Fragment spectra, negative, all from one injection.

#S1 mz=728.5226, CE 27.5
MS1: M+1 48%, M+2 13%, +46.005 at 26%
78.9554;3.9 | 91.9730;10.5 | 91.9785;10.8 | 96.9436;4.2 | 168.0437;6.9 "C4H11NO4P-" | 241.2172;33.2 "C15H29O2-" | 259.9391;5.1 | 279.2328;100.0 "C18H31O2-" | 353.7513;5.6
Interpretation: Ion C40H75NO8P-, likely [M-H]- of C40H76NO8P; structure open. Class: Glycerophospholipids. Confidence 0.97. Retention time: 8.3 min.
Structure candidates for C40H76NO8P [M-H]-, most likely first: PE-NMe2(15:0/18:2(9Z,12Z)), CCCCCC=CCC=CCCCCCCCC(=O)OC(COC(=O)CCCCCCCCCCCCCC)COP(=O)(O)OCCN(C)C (0.18) | PE-NMe2(18:2(9Z,12Z)/15:0), CCCCCC=CCC=CCCCCCCCC(=O)OCC(COP(=O)(O)OCCN(C)C)OC(=O)CCCCCCCCCCCCCC (0.15) | none of these (0.67)

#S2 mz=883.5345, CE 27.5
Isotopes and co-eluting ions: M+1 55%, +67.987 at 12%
64.0884;5.3 | 78.9593;12.1 "O3P-" | 91.9720;14.9 | 91.9774;15.3 | 95.9857;5.7 | 132.9877;6.0 | 152.9972;25.0 "C3H6O5P-" | 223.0038;16.6 | 241.0124;79.2 "C6H10O8P-" | 256.9066;7.0 | 259.0218;10.5 "C6H12O9P-" | 259.2427;10.5 "C19H31-" | 281.2480;94.5 "C18H33O2-" | 303.2325;100.0 "C20H31O2-" | 417.2404;33.6 "C21H38O6P-" | 438.4019;7.7 | 579.2918;24.6 "C27H48O11P-" | 633.2336;7.7 | 883.5335;63.1 "C47H80O13P- precursor"
Interpretation: Fragments are those of a phosphatidylinositol. Mass fits PI 18:1_20:4, C47H81O13P, as [M-H]-. Double-bond positions are not determined. Retention time: 8.3 min.

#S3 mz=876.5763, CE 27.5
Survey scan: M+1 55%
91.9664;3.0 | 91.9774;10.6 | 168.0444;7.4 "C4H11NO4P-" | 171.0564;3.6 | 215.9090;3.5 | 224.0690;5.7 "C7H15NO5P-" | 251.1819;4.6 "C19H23-" | 259.2418;8.7 | 279.2332;50.1 "C18H31O2-" | 303.2329;100.0 "C20H31O2-" | 305.2487;61.9 "C20H33O2-" | 329.2473;15.1 "C22H33O2-" | 362.3587;3.8 | 513.9615;4.0 | 530.3209;5.8 | 541.2031;3.6 | 816.5575;5.4 "C47H79NO8P- (loss of C2H4O2)"
Interpretation: Level 3: PC 20:3_20:4 | C48H82NO8P | [M+HCOO]-. Double-bond positions are not determined. Retention time: 8.2 min.

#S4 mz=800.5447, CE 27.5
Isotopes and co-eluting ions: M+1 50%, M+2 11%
91.9725;2.8 | 91.9788;1.7 | 168.0443;3.2 | 224.0699;2.5 | 255.2330;36.3 "C16H31O2-" | 277.2172;100.0 "C18H29O2-" | 279.2321;3.8 | 281.2492;1.1 | 480.3098;4.3 "C23H47NO7P-" | 740.5211;4.3 "C41H75NO8P- (loss of C2H4O2)"
Interpretation: PC 16:0_18:3, C42H78NO8P, [M+HCOO]-; phosphatidylcholine by its class-specific fragments. Double-bond positions are not determined. Retention time: 8.4 min.

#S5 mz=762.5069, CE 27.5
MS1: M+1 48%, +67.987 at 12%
59.0136;7.3 "C2H3O2-" | 66.0834;3.4 | 71.0138;3.1 | 89.0252;8.4 "C3H5O3-" | 91.9749;16.4 | 101.0261;4.6 | 114.9532;3.5 | 117.9099;3.6 | 119.0357;3.9 | 140.0133;7.4 "C2H7NO4P-" | 196.0384;3.6 | 205.1964;4.0 | 259.2433;9.6 "C19H31-" | 279.2331;66.4 "C18H31O2-" | 303.2330;100.0 "C20H31O2-" | 310.2766;4.2 "C19H36NO2-" | 330.1196;3.7 | 376.3907;4.3 | 476.2789;8.3 "C23H43NO7P-" | 720.3081;4.2
Interpretation: Fragments are those of a phosphatidylethanolamine. Mass fits PE 18:2_20:4, C43H74NO8P, as [M-H]-. Chain lengths come from the fragments; sn-positions and double-bond positions are open. Retention time: 8.1 min.

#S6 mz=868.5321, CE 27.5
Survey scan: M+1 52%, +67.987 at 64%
91.9764;19.2 | 112.9871;100.0 "C2H2NaO4-" | 233.2870;3.9 | 441.2293;4.1 | 457.1473;4.6
Interpretation: Ion formula C44H80NNaO12P-; adduct and structure open. Another ion of the same compound would help confirm this. Confidence 0.95. Retention time: 8.3 min.

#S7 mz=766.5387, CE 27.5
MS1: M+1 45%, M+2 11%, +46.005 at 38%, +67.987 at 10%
53.9822;3.7 | 67.9526;4.1 | 91.9732;15.6 | 168.0440;4.8 "C4H11NO4P-" | 277.2173;38.0 "C18H29O2-" | 279.2332;100.0 "C18H31O2-" | 281.2487;18.5 "C18H33O2-" | 303.2323;15.3 "C20H31O2-" | 451.9190;5.8
Interpretation: Ion C43H77NO8P-, likely [M-H]- of C43H78NO8P; structure open. Class: Glycerophospholipids. Confidence 0.99. Retention time: 8.3 min.
Structure candidates, most likely first: CCCCCC=CCC=CCCCCCCCC(=O)OCC(COP(=O)(O)OCCN(C)C)OC(=O)CCCCCCCC=CCC=CCCCCC as [M-H]- (0.30) | CCCCCC=CCC=CCCCCCCCC(=O)OCC(OC(=O)CCCCCCCC=CCC=CCCCCC)OP(=O)(O)OCC[N+](C)(C)C as [M-H]- (0.14) | none of these (0.56)

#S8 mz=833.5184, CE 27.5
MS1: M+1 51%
78.9592;11.3 "O3P-" | 91.9746;6.8 | 96.9706;2.0 | 152.9971;22.0 "C3H6O5P-" | 223.0018;16.6 "C6H8O7P-" | 240.9913;1.3 | 241.0123;69.5 "C6H10O8P-" | 255.2055;2.8 | 255.2333;91.8 "C16H31O2-" | 259.0216;5.1 | 279.2331;100.0 "C18H31O2-" | 297.0369;11.3 | 315.0485;3.6 | 391.2260;35.3 "C19H36O6P-" | 409.2375;2.2 | 415.2255;4.7 "C21H36O6P-" | 553.2778;23.5 "C25H46O11P-" | 571.2911;7.1 "C25H48O12P-" | 577.2780;5.1 "C27H46O11P-" | 687.8154;2.3 | 833.5197;71.3 "C43H78O13P- precursor"
Interpretation: [M-H]- of PI 16:0_18:2, C43H79O13P (rule-based lipid annotation). Retention time: 8.1 min.

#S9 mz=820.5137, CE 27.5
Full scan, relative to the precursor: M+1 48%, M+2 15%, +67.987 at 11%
59.0138;4.7 | 91.9762;12.9 | 149.1347;3.0 | 198.0182;6.8 "C4H9NO6P-" | 229.1965;7.6 "C17H25-" | 249.1858;3.9 "C16H25O2-" | 254.0448;3.3 | 255.2332;100.0 "C16H31O2-" | 283.2431;51.0 "C21H31-" | 327.1946;3.6 | 327.2330;72.4 | 492.2727;5.4 "C23H43NO8P-" | 510.2815;9.3 | 534.6796;3.3 | 820.5153;6.6 "C45H75NO10P- precursor"
Interpretation: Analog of PE 38:6; mass difference +58.0055, +C2H2O2. Ion C45H75NO10P-, neutral C45H76NO10P. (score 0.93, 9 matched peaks). Retention time: 8.2 min.

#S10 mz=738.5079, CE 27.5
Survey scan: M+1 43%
64.9145;1.2 | 69.0132;1.1 | 73.9826;1.2 | 91.9781;3.0 | 140.0134;2.2 | 195.2218;1.3 | 196.0394;1.7 | 279.2330;100.0 "C18H31O2-" | 374.0960;1.7 | 415.9625;1.4 | 611.5986;1.4 | 703.2183;1.6
Interpretation: Head-group and chain ions give phosphatidylethanolamine: PE 18:2_18:2, C41H74NO8P, [M-H]-. Double-bond positions are not determined. Retention time: 8.3 min.

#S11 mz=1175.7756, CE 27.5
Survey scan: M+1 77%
83.0142;24.4 "C4H3O2-" | 91.9729;15.3 | 91.9791;5.5 | 109.8498;3.4 | 205.1604;84.5 "C14H21O-" | 213.8367;4.5 | 259.1714;5.6 | 277.1808;11.1 "C17H25O3-" | 303.1087;19.4 | 388.2161;4.6 | 389.2356;6.9 "C23H33O5-" | 479.2666;18.3 | 521.2759;100.0 | 521.3534;4.4 | 533.2769;8.4 | 607.4002;10.7 | 697.4336;16.7 | 739.4431;95.5 | 751.4422;14.4 "C44H63O10-" | 915.5961;12.6 "C56H83O10-" | 957.6093;94.5 "C58H85O11-" | 969.6101;13.2 "C59H85O11-" | 1175.7782;61.1 "C73H107O12- precursor"
Interpretation: Level 3: C73H108O12 | [M-H]- | Antioxidant 1010 or isomer | CC(C)(C)c1cc(CCC(=O)OCC(COC(=O)CCc2cc(C(C)(C)C)c(O)c(C(C)(C)C)c2)(COC(=O)CCc2cc(C(C)(C)C)c(O)c(C(C)(C)C)c2)COC(=O)CCc2cc(C(C)(C)C)c(O)c(C(C)(C)C)c2)cc(C(C)(C)C)c1O. Belongs to Carboxylic acids and derivatives. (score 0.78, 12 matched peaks). Retention time: 8.4 min.

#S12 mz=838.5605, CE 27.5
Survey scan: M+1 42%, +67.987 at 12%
90.0990;3.3 | 91.9720;8.0 | 91.9775;7.5 | 103.0576;3.4 | 118.9366;3.8 | 164.1220;4.1 | 168.0454;4.6 "C11H6NO-" | 179.0747;4.4 | 224.0679;4.0 | 259.2431;9.1 "C19H31-" | 267.2329;50.3 "C17H31O2-" | 303.2330;100.0 "C20H31O2-" | 345.6764;4.5 | 492.3105;6.0 "C24H47NO7P-" | 687.6263;4.4 | 778.5409;4.8 "C44H77NO8P- (loss of C2H4O2)"
Interpretation: Lipid: PC 17:1_20:4 (C45H80NO8P, [M+HCOO]-). Double-bond positions are not determined. Retention time: 8.2 min.

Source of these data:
Source: Mus musculus
Instrument: Thermo Q Exactive Orbitrap
Medium: high-fat diet
Material: blood plasma
Treatment: dimethyl fumarate
Run details: sample source: Plasma; diet: HFD; chromatography: Reversed phase; Thermo Acclaim C30 (150 x 2.1mm,3um)
Data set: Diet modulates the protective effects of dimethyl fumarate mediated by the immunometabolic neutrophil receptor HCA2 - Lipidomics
